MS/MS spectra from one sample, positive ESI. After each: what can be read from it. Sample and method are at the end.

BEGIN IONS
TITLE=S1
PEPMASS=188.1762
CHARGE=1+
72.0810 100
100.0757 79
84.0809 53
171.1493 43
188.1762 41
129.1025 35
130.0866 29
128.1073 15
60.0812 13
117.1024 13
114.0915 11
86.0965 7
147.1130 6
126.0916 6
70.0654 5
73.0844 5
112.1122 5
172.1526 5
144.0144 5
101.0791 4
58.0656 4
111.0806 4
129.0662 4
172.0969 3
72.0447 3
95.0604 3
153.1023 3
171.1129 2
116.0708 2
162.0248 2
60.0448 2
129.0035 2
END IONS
[M+H]+ of N1-Acetylspermidine (C9H21N3O); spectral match. C(C)(=O)NCCCNCCCCN A positional isomer or stereoisomer could give the same spectrum. (Organic acids and derivatives / Carboximidic acids and derivatives). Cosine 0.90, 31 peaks. RT = 0.2 min.
Fragment ions: m/z 58.0656 C3H8N+; m/z 60.0448 C2H6NO+; m/z 60.0812 C3H10N+; m/z 70.0654 C4H8N+; m/z 72.0447 C3H6NO+; m/z 72.0810 C4H10N+; m/z 84.0809 C5H10N+; m/z 86.0965 C5H12N+; m/z 100.0757 C5H10NO+; m/z 112.1122 C7H14N+; m/z 114.0915 C6H12NO+; m/z 117.1024 C5H13N2O+; m/z 129.1025 C6H13N2O+; m/z 171.1493 C9H19N2O+; m/z 188.1762 C9H22N3O+ precursor

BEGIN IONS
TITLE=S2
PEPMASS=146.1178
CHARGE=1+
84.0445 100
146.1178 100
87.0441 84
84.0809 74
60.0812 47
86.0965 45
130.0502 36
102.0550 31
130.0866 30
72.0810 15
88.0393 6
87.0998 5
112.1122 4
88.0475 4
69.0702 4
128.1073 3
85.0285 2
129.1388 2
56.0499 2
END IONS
The ion is C7H16NO2+. RT = 0.3 min.
Fragment ions: m/z 60.0812 C3H10N+; m/z 72.0810 C4H10N+; m/z 84.0445 C4H6NO+; m/z 84.0809 C5H10N+; m/z 86.0965 C5H12N+; m/z 87.0441 C4H7O2+; m/z 88.0393 C3H6NO2+; m/z 102.0550 C4H8NO2+; m/z 130.0866 C6H12NO2+; m/z 146.1178 C7H16NO2+ precursor

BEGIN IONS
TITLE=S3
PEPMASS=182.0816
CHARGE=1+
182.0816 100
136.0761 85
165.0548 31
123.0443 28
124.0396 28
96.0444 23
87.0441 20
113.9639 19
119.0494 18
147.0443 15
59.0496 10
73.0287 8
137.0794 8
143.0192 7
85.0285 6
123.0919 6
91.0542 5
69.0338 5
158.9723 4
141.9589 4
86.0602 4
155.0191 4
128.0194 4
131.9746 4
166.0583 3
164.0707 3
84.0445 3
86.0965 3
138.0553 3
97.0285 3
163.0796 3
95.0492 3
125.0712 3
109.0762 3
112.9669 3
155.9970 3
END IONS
The ion is C9H12NO3+. RT = 0.3 min.
Fragment ions: m/z 59.0496 C3H7O+; m/z 69.0338 C4H5O+; m/z 73.0287 C3H5O2+; m/z 85.0285 C4H5O2+; m/z 86.0602 C4H8NO+; m/z 87.0441 C4H7O2+; m/z 91.0542 C7H7+; m/z 96.0444 C5H6NO+; m/z 119.0494 C8H7O+; m/z 123.0443 C7H7O2+; m/z 124.0396 C6H6NO2+; m/z 136.0761 C8H10NO+; m/z 147.0443 C9H7O2+; m/z 165.0548 C9H9O3+; m/z 182.0816 C9H12NO3+ precursor

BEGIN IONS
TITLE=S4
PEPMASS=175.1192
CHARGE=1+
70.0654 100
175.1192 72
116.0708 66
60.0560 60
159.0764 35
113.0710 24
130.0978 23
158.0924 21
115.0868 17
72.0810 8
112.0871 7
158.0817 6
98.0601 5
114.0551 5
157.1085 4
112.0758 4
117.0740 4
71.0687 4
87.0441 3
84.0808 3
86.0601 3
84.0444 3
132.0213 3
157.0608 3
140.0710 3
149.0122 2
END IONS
Level 3: C6H14N4O2 | [M+H]+ | Arginine or isomer | N=C(N)NCCCC(N)C(=O)O. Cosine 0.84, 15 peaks. RT = 0.3 min.
Fragment ions: m/z 70.0654 C4H8N+; m/z 72.0810 C4H10N+; m/z 98.0601 C5H8NO+; m/z 112.0871 C5H10N3+; m/z 113.0710 C5H9N2O+; m/z 115.0868 C5H11N2O+; m/z 116.0708 C5H10NO2+; m/z 130.0978 C5H12N3O+; m/z 157.1085 C6H13N4O+; m/z 158.0924 C6H12N3O2+; m/z 175.1192 C6H15N4O2+ precursor

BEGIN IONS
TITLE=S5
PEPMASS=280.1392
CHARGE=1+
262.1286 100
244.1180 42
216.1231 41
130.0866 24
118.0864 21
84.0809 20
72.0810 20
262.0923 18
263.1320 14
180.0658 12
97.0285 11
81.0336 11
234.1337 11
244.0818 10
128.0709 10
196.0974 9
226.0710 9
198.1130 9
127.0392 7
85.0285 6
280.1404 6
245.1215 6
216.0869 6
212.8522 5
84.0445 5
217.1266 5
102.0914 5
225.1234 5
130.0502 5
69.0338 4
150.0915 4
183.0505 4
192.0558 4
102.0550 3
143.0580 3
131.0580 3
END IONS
Ion C11H22NO7+, likely [M+H]+ of C11H21NO7; structure open. Class: Carboxylic acids and derivatives. RT = 0.3 min.
Ranked candidates for C11H21NO7 [M+H]+: 0.14 CC(C)C(NCC(=O)C(O)C(O)C(O)CO)C(=O)O; 0.11 N-(1-Deoxy-1-fructosyl)valine, CC(C)C(NCC1(O)OC(CO)C(O)C1O)C(=O)O; 0.09 N-(1-deoxy-fructopyranos-1-yl)-valine betaine, CC(C)C(NCC1(O)OCC(O)C(O)C1O)C(=O)O; 0.66 none of these
Fragment ions: m/z 72.0810 C4H10N+; m/z 81.0336 C5H5O+; m/z 84.0445 C4H6NO+; m/z 84.0809 C5H10N+; m/z 85.0285 C4H5O2+; m/z 97.0285 C5H5O2+; m/z 102.0914 C5H12NO+; m/z 118.0864 C5H12NO2+; m/z 127.0392 C6H7O3+; m/z 128.0709 C6H10NO2+; m/z 130.0502 C5H8NO3+; m/z 130.0866 C6H12NO2+; m/z 180.0658 C9H10NO3+; m/z 196.0974 C10H14NO3+; m/z 198.1130 C10H16NO3+; m/z 216.0869 C9H14NO5+; m/z 216.1231 C10H18NO4+; m/z 234.1337 C10H20NO5+; m/z 244.1180 C11H18NO5+; m/z 262.1286 C11H20NO6+; m/z 280.1404 C11H22NO7+ precursor

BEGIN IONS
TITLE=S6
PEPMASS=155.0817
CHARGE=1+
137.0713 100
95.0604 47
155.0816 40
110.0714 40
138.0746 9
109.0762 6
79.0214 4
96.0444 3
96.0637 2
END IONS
Ion C7H11N2O2+, likely [M+H]+ of C7H10N2O2; structure open. RT = 0.3 min.
Ranked candidates for C7H10N2O2 [M+H]+: 0.13 3-(1-methylimidazol-4-yl)propanoic acid, Cn1cnc(CCC(=O)O)c1; 0.87 none of these
Fragment ions: m/z 95.0604 C5H7N2+; m/z 109.0762 C6H9N2+; m/z 137.0713 C7H9N2O+; m/z 155.0816 C7H11N2O2+ precursor

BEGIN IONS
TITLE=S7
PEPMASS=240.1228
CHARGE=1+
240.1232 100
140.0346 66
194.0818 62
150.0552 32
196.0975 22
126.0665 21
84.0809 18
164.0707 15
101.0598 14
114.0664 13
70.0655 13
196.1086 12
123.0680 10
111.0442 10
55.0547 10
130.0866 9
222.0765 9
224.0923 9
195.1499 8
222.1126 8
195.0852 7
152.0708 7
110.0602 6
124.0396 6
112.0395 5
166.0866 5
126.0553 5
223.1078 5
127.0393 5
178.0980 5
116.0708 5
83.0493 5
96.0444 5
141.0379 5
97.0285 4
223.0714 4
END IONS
The ion is C12H18NO4+. RT = 0.3 min.
Fragment ions: m/z 55.0547 C4H7+; m/z 70.0655 C4H8N+; m/z 83.0493 C5H7O+; m/z 84.0809 C5H10N+; m/z 96.0444 C5H6NO+; m/z 97.0285 C5H5O2+; m/z 101.0598 C5H9O2+; m/z 110.0602 C6H8NO+; m/z 111.0442 C6H7O2+; m/z 112.0395 C5H6NO2+; m/z 116.0708 C5H10NO2+; m/z 123.0680 C7H9NO+•; m/z 124.0396 C6H6NO2+; m/z 126.0553 C6H8NO2+; m/z 127.0393 C6H7O3+; m/z 130.0866 C6H12NO2+; m/z 140.0346 C6H6NO3+; m/z 150.0552 C8H8NO2+; m/z 152.0708 C8H10NO2+; m/z 164.0707 C9H10NO2+; m/z 166.0866 C9H12NO2+; m/z 194.0818 C10H12NO3+; m/z 196.0975 C10H14NO3+; m/z 222.1126 C12H16NO3+; m/z 224.0923 C11H14NO4+; m/z 240.1232 C12H18NO4+ precursor

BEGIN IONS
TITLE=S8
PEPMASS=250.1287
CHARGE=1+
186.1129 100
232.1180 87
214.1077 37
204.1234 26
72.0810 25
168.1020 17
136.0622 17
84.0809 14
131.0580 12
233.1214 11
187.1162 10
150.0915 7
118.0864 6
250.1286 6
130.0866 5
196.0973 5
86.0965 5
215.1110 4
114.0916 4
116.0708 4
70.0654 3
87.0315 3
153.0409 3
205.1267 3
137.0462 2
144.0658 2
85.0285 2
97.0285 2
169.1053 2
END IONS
Ion C10H20NO6+, likely [M+H]+ of C10H19NO6; structure open. Class: Carboxylic acids and derivatives. RT = 0.3 min.
Ranked candidates for C10H19NO6 [M+H]+: 0.14 CC(C)C(NCC1(O)OCC(O)C1O)C(=O)O (in silico); 0.13 CC(C)C(NCC(=O)C(O)C(O)CO)C(=O)O; 0.04 O=C(O)CCCCNCC1(O)OCC(O)C1O; 0.69 none of these
Fragment ions: m/z 72.0810 C4H10N+; m/z 84.0809 C5H10N+; m/z 86.0965 C5H12N+; m/z 114.0916 C6H12NO+; m/z 118.0864 C5H12NO2+; m/z 130.0866 C6H12NO2+; m/z 150.0915 C9H12NO+; m/z 168.1020 C9H14NO2+; m/z 186.1129 C9H16NO3+; m/z 196.0973 C10H14NO3+; m/z 204.1234 C9H18NO4+; m/z 214.1077 C10H16NO4+; m/z 232.1180 C10H18NO5+; m/z 250.1286 C10H20NO6+ precursor

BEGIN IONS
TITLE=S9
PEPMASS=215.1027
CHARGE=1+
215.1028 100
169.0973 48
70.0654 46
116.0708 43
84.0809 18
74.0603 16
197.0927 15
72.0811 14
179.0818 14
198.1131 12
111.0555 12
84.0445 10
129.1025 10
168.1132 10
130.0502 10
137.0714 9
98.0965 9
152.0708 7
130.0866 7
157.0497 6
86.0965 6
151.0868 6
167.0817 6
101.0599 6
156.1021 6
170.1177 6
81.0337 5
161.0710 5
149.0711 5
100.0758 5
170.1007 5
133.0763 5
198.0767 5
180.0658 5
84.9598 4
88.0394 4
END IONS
Ion C9H15N2O4+, likely [M+H]+ of C9H14N2O4; structure open. Class: Carboxylic acids and derivatives. RT = 0.3 min.
Fragment ions: m/z 70.0654 C4H8N+; m/z 72.0811 C4H10N+; m/z 74.0603 C3H8NO+; m/z 81.0337 C5H5O+; m/z 84.0445 C4H6NO+; m/z 84.0809 C5H10N+; m/z 86.0965 C5H12N+; m/z 88.0394 C3H6NO2+; m/z 98.0965 C6H12N+; m/z 100.0758 C5H10NO+; m/z 101.0599 C5H9O2+; m/z 111.0555 C5H7N2O+; m/z 116.0708 C5H10NO2+; m/z 129.1025 C6H13N2O+; m/z 130.0502 C5H8NO3+; m/z 130.0866 C6H12NO2+; m/z 133.0763 C8H9N2+; m/z 137.0714 C7H9N2O+; m/z 149.0711 C8H9N2O+; m/z 151.0868 C8H11N2O+; m/z 152.0708 C8H10NO2+; m/z 156.1021 C8H14NO2+; m/z 157.0497 C7H9O4+; m/z 161.0710 C9H9N2O+; m/z 167.0817 C8H11N2O2+; m/z 169.0973 C8H13N2O2+; m/z 179.0818 C9H11N2O2+; m/z 180.0658 C9H10NO3+; m/z 197.0927 C9H13N2O3+; m/z 198.0767 C9H12NO4+; m/z 215.1028 C9H15N2O4+ precursor

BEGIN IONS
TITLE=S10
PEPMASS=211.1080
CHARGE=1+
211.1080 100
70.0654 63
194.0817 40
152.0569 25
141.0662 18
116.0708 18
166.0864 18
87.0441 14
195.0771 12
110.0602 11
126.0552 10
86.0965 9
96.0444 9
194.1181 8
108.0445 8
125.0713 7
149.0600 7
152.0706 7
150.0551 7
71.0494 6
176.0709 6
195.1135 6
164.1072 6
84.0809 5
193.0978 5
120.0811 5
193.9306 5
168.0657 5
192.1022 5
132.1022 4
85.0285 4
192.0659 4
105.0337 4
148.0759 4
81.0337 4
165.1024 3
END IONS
The ion is C10H15N2O3+. RT = 0.3 min.
Fragment ions: m/z 70.0654 C4H8N+; m/z 71.0494 C4H7O+; m/z 81.0337 C5H5O+; m/z 84.0809 C5H10N+; m/z 85.0285 C4H5O2+; m/z 86.0965 C5H12N+; m/z 87.0441 C4H7O2+; m/z 96.0444 C5H6NO+; m/z 105.0337 C7H5O+; m/z 108.0445 C6H6NO+; m/z 110.0602 C6H8NO+; m/z 116.0708 C5H10NO2+; m/z 120.0811 C8H10N+; m/z 125.0713 C6H9N2O+; m/z 126.0552 C6H8NO2+; m/z 141.0662 C6H9N2O2+; m/z 148.0759 C9H10NO+; m/z 149.0600 C9H9O2+; m/z 150.0551 C8H8NO2+; m/z 152.0706 C8H10NO2+; m/z 165.1024 C9H13N2O+; m/z 166.0864 C9H12NO2+; m/z 168.0657 C8H10NO3+; m/z 176.0709 C10H10NO2+; m/z 193.0978 C10H13N2O2+; m/z 194.0817 C10H12NO3+; m/z 195.0771 C9H11N2O3+; m/z 211.1080 C10H15N2O3+ precursor

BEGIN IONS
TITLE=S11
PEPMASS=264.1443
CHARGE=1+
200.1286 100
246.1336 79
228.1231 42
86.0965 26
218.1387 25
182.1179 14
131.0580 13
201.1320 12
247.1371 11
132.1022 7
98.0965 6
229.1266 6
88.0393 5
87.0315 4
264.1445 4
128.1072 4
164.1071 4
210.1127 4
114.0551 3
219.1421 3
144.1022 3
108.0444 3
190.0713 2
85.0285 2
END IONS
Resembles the [M+H]+ spectrum of a known compound (CC(C)CC(NC(C=O)C(O)C(O)C(O)CO)C(=O)O, m/z 294.1547); the precursor differs by -CH2O. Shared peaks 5, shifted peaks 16. Likely C11H21NO6, observed as [M+H]+. The formula is firmer than the structure. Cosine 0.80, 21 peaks. RT = 0.4 min.
Fragment ions: m/z 85.0285 C4H5O2+; m/z 86.0965 C5H12N+; m/z 88.0393 C3H6NO2+; m/z 98.0965 C6H12N+; m/z 114.0551 C5H8NO2+; m/z 128.1072 C7H14NO+; m/z 132.1022 C6H14NO2+; m/z 144.1022 C7H14NO2+; m/z 164.1071 C10H14NO+; m/z 182.1179 C10H16NO2+; m/z 190.0713 C7H12NO5+; m/z 200.1286 C10H18NO3+; m/z 210.1127 C11H16NO3+; m/z 218.1387 C10H20NO4+; m/z 228.1231 C11H18NO4+; m/z 246.1336 C11H20NO5+; m/z 264.1445 C11H22NO6+ precursor

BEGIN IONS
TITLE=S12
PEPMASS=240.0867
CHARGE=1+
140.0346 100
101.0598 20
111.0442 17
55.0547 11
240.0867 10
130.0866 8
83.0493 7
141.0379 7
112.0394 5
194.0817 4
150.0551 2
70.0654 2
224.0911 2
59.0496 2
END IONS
Ion C11H14NO5+, likely [M+H]+ of C11H13NO5; structure open. Class: Pyridines and derivatives. RT = 0.4 min.
Fragment ions: m/z 55.0547 C4H7+; m/z 83.0493 C5H7O+; m/z 101.0598 C5H9O2+; m/z 111.0442 C6H7O2+; m/z 112.0394 C5H6NO2+; m/z 140.0346 C6H6NO3+; m/z 240.0867 C11H14NO5+ precursor

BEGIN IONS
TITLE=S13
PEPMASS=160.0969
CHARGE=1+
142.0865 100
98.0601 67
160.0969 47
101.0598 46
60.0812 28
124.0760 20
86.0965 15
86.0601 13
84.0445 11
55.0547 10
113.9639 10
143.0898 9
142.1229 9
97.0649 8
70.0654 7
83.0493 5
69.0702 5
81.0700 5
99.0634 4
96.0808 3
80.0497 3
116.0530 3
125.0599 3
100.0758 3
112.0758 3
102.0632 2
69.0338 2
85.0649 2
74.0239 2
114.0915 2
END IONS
Ion C7H14NO3+, likely [M+H]+ of C7H13NO3; structure open. RT = 0.4 min.
Ranked candidates for C7H13NO3 [M+H]+: 0.28 C2:0 N-Acyl 5-aminovaleric acid, CC(=O)NCCCCC(=O)O; 0.03 1-(2,3-dihydroxypropyl)pyrrolidin-2-one, O=C1CCCN1CC(O)CO (in silico); 0.69 none of these
Fragment ions: m/z 55.0547 C4H7+; m/z 60.0812 C3H10N+; m/z 69.0702 C5H9+; m/z 70.0654 C4H8N+; m/z 81.0700 C6H9+; m/z 83.0493 C5H7O+; m/z 84.0445 C4H6NO+; m/z 86.0601 C4H8NO+; m/z 86.0965 C5H12N+; m/z 97.0649 C6H9O+; m/z 98.0601 C5H8NO+; m/z 101.0598 C5H9O2+; m/z 124.0760 C7H10NO+; m/z 142.0865 C7H12NO2+; m/z 160.0969 C7H14NO3+ precursor

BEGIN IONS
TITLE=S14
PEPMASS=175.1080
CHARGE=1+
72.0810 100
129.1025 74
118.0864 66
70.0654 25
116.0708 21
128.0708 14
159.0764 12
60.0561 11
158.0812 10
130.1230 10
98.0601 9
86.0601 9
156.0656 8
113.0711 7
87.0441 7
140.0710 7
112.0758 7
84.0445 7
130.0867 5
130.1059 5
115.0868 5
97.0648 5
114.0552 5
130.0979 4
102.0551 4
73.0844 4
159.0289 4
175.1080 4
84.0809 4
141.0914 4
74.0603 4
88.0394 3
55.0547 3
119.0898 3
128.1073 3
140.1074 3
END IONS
Tentative: Gly-Val (C7H14N2O3, [M+H]+), CC(C)C(NC(=O)CN)C(=O)O, or a close isomer. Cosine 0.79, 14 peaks. RT = 0.4 min.
Fragment ions: m/z 55.0547 C4H7+; m/z 70.0654 C4H8N+; m/z 72.0810 C4H10N+; m/z 84.0445 C4H6NO+; m/z 84.0809 C5H10N+; m/z 87.0441 C4H7O2+; m/z 98.0601 C5H8NO+; m/z 113.0711 C5H9N2O+; m/z 114.0552 C5H8NO2+; m/z 115.0868 C5H11N2O+; m/z 116.0708 C5H10NO2+; m/z 118.0864 C5H12NO2+; m/z 128.0708 C6H10NO2+; m/z 129.1025 C6H13N2O+; m/z 130.0867 C6H12NO2+; m/z 159.0764 C6H11N2O3+; m/z 175.1080 C7H15N2O3+ precursor

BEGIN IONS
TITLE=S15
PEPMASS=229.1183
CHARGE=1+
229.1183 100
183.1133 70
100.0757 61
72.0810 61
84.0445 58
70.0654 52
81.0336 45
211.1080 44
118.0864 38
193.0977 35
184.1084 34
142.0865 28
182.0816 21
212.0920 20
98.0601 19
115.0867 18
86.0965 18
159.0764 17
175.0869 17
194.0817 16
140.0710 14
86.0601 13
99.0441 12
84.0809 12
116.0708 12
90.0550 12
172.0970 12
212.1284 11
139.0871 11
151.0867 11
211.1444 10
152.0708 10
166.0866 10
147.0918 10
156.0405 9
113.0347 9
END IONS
The ion is C10H17N2O4+. Class: Carboxylic acids and derivatives. RT = 0.4 min.
Fragment ions: m/z 70.0654 C4H8N+; m/z 72.0810 C4H10N+; m/z 81.0336 C5H5O+; m/z 84.0445 C4H6NO+; m/z 84.0809 C5H10N+; m/z 86.0601 C4H8NO+; m/z 86.0965 C5H12N+; m/z 90.0550 C3H8NO2+; m/z 98.0601 C5H8NO+; m/z 99.0441 C5H7O2+; m/z 100.0757 C5H10NO+; m/z 113.0347 C4H5N2O2+; m/z 115.0867 C5H11N2O+; m/z 116.0708 C5H10NO2+; m/z 118.0864 C5H12NO2+; m/z 139.0871 C7H11N2O+; m/z 140.0710 C7H10NO2+; m/z 142.0865 C7H12NO2+; m/z 147.0918 C9H11N2+; m/z 151.0867 C8H11N2O+; m/z 152.0708 C8H10NO2+; m/z 159.0764 C6H11N2O3+; m/z 166.0866 C9H12NO2+; m/z 172.0970 C8H14NO3+; m/z 175.0869 C10H11N2O+; m/z 182.0816 C9H12NO3+; m/z 183.1133 C9H15N2O2+; m/z 193.0977 C10H13N2O2+; m/z 194.0817 C10H12NO3+; m/z 211.1080 C10H15N2O3+; m/z 212.0920 C10H14NO4+; m/z 229.1183 C10H17N2O4+ precursor

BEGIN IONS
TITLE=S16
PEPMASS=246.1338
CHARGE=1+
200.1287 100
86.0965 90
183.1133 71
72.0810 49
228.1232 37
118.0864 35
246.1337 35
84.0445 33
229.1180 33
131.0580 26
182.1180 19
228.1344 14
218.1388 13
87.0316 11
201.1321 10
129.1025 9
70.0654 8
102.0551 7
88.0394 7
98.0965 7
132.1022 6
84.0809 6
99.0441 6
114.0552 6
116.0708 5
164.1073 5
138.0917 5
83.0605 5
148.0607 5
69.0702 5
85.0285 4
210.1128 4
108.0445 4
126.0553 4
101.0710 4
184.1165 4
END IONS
The ion is C11H20NO5+. Class: Carboxylic acids and derivatives. RT = 0.4 min.
Fragment ions: m/z 69.0702 C5H9+; m/z 70.0654 C4H8N+; m/z 72.0810 C4H10N+; m/z 84.0445 C4H6NO+; m/z 84.0809 C5H10N+; m/z 85.0285 C4H5O2+; m/z 86.0965 C5H12N+; m/z 88.0394 C3H6NO2+; m/z 98.0965 C6H12N+; m/z 99.0441 C5H7O2+; m/z 102.0551 C4H8NO2+; m/z 108.0445 C6H6NO+; m/z 114.0552 C5H8NO2+; m/z 116.0708 C5H10NO2+; m/z 118.0864 C5H12NO2+; m/z 126.0553 C6H8NO2+; m/z 132.1022 C6H14NO2+; m/z 138.0917 C8H12NO+; m/z 148.0607 C5H10NO4+; m/z 164.1073 C10H14NO+; m/z 182.1180 C10H16NO2+; m/z 200.1287 C10H18NO3+; m/z 210.1128 C11H16NO3+; m/z 218.1388 C10H20NO4+; m/z 228.1232 C11H18NO4+; m/z 246.1337 C11H20NO5+ precursor

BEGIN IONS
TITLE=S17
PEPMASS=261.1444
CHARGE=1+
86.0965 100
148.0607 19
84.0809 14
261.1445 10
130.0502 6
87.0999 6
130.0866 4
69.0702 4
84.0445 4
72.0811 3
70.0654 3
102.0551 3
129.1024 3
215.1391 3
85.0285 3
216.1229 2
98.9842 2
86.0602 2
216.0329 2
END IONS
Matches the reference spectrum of Leu-Glu. Formula C11H20N2O5, ion [M+H]+, structure CC(C)CC(N)C(=O)NC(CCC(=O)O)C(=O)O. No standard was run, so an isomer is possible. Class: Carboxylic acids and derivatives. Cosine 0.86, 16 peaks. RT = 0.4 min.
Fragment ions: m/z 69.0702 C5H9+; m/z 70.0654 C4H8N+; m/z 72.0811 C4H10N+; m/z 84.0445 C4H6NO+; m/z 84.0809 C5H10N+; m/z 85.0285 C4H5O2+; m/z 86.0965 C5H12N+; m/z 102.0551 C4H8NO2+; m/z 129.1024 C6H13N2O+; m/z 130.0502 C5H8NO3+; m/z 130.0866 C6H12NO2+; m/z 148.0607 C5H10NO4+; m/z 215.1391 C10H19N2O3+; m/z 261.1445 C11H21N2O5+ precursor

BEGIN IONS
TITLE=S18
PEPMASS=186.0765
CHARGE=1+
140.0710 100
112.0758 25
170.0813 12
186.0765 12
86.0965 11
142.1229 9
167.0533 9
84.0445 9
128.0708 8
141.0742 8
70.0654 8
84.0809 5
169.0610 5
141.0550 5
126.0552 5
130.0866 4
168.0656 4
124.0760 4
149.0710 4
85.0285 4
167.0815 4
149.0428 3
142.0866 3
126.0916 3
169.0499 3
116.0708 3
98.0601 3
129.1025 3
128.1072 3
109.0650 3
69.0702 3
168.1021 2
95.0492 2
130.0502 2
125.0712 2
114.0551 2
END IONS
The ion is C8H12NO4+. RT = 0.4 min.
Ranked candidates for C8H11NO4 [M+H]+: 0.23 1-(2-oxopropanoyl)pyrrolidine-2-carboxylic acid, CC(=O)C(=O)N1CCCC1C(=O)O; 0.77 none of these
Fragment ions: m/z 70.0654 C4H8N+; m/z 84.0445 C4H6NO+; m/z 84.0809 C5H10N+; m/z 86.0965 C5H12N+; m/z 112.0758 C6H10NO+; m/z 126.0552 C6H8NO2+; m/z 128.0708 C6H10NO2+; m/z 130.0866 C6H12NO2+; m/z 140.0710 C7H10NO2+; m/z 141.0550 C7H9O3+; m/z 186.0765 C8H12NO4+ precursor

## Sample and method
Organism: Homo sapiens
Instrument: Q Exactive
Study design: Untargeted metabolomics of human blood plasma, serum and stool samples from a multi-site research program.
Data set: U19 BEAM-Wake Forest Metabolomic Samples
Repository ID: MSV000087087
